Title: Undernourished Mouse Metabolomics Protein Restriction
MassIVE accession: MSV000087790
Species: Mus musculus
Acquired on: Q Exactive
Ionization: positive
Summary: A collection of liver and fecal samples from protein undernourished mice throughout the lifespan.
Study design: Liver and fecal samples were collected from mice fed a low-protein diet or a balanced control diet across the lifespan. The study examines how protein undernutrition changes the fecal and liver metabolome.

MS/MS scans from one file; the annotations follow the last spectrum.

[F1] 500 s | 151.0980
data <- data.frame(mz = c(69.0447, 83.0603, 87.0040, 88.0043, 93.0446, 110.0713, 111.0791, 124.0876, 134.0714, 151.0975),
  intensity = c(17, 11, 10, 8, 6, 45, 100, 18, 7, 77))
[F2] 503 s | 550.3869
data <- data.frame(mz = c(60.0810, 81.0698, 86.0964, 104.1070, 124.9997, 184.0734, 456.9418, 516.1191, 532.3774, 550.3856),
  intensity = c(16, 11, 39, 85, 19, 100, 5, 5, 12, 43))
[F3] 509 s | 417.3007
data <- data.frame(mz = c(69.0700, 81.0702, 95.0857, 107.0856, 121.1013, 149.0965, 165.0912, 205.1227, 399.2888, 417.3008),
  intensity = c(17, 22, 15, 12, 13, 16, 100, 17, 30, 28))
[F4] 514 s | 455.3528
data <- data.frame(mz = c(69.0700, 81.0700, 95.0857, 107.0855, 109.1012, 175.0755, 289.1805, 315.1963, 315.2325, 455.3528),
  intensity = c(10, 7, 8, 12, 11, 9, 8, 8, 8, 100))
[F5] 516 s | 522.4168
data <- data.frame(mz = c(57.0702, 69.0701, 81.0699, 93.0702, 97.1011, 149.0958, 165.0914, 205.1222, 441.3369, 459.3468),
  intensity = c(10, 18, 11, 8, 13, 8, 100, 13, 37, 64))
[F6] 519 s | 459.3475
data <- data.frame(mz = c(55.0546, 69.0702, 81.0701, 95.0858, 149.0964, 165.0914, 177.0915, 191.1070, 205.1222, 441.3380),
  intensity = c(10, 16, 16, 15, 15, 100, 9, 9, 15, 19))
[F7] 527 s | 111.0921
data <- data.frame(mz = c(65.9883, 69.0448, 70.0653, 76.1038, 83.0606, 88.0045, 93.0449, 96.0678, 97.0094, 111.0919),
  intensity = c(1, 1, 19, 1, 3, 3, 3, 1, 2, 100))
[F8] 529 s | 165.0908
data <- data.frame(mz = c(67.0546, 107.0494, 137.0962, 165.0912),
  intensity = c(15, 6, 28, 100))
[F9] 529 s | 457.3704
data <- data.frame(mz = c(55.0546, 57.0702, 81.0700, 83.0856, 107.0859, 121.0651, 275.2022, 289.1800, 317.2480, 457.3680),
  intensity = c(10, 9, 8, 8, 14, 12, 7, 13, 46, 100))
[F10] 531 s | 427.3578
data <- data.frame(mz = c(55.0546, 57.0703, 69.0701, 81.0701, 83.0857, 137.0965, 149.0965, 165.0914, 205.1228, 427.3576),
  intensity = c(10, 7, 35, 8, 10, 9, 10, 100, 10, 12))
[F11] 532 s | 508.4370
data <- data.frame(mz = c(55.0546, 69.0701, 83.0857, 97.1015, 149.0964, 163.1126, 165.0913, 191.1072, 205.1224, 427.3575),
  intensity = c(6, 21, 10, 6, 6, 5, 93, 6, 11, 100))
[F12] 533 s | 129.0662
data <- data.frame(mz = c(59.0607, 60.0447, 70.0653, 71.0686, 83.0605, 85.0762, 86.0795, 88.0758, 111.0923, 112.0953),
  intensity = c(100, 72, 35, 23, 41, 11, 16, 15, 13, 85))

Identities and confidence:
F1 (151.0980): Ion formula C7H11N4+; adduct and structure open.
F2 (550.3869): [M+H]+ of LPC 20:1, C28H56NO7P (rule-based lipid annotation).
F3 (417.3007): Ion formula C26H41O4+; adduct and structure open. Class: Prenol lipids.
F4 (455.3528): Ion formula C30H47O3+; adduct and structure open.
F5 (522.4168): Likely formula C31H52O5 ([M+NH4]+, ion C31H56NO5+). Class: Prenol lipids.
F6 (459.3475): Ion formula C29H47O4+; adduct and structure open. Class: Prenol lipids.
F7 (111.0921): Ion formula C6H11N2+; adduct and structure open.
F8 (165.0908): Likely formula C10H12O2 ([M+H]+, ion C10H13O2+).
Ranked candidates for C10H12O2 [M+H]+: 8-methyl-9-oxabicyclo[4.2.1]nona-2,4-diene-7-carbaldehyde, CC1C2C=CC=CC(O2)C1C=O, p=0.33 | 2,5,5-trimethyl-4H-cyclopenta[b]furan-6-one, Cc1cc2c(o1)C(=O)C(C)(C)C2, p=0.04 | cyclopenten-1-yl(2,3-dihydrofuran-5-yl)methanone, O=C(C1=CCCC1)C1=CCCO1, p=0.03 | not listed, p=0.60
F9 (457.3704): Ion formula C30H49O3+; adduct and structure open.
F10 (427.3578): Ion formula C29H47O2+; adduct and structure open. Class: Prenol lipids.
F11 (508.4370): Ion formula C31H58NO4+; adduct and structure open. Class: Prenol lipids.
F12 (129.0662): Ion formula C5H9N2O2+; adduct and structure open.
